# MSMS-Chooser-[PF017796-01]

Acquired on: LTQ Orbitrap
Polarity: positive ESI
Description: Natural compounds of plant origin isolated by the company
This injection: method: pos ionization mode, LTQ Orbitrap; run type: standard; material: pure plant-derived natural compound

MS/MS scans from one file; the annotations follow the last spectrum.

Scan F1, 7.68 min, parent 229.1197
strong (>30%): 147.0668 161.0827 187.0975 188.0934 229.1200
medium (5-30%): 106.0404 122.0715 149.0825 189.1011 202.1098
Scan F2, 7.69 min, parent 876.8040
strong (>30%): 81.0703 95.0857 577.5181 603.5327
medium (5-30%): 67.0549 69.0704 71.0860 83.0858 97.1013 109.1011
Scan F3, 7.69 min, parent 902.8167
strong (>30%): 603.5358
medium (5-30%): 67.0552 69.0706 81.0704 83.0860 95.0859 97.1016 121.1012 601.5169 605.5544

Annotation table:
F1 (229.1197): Ion formula C11H13N6+; adduct and structure open. This ion alone may not settle the call.
F2 (876.8040): Fragment formulas: 603.5327 C39H71O4+, 577.5181 C37H69O4+, 95.0857 C7H11+, 81.0703 C6H9+. triacylglycerol; TG 52:2; C55H102O6; [M+NH4]+.
F3 (902.8167): triacylglycerol; TG 54:3; C57H104O6; [M+NH4]+. Sum composition; the individual chains are not resolved.
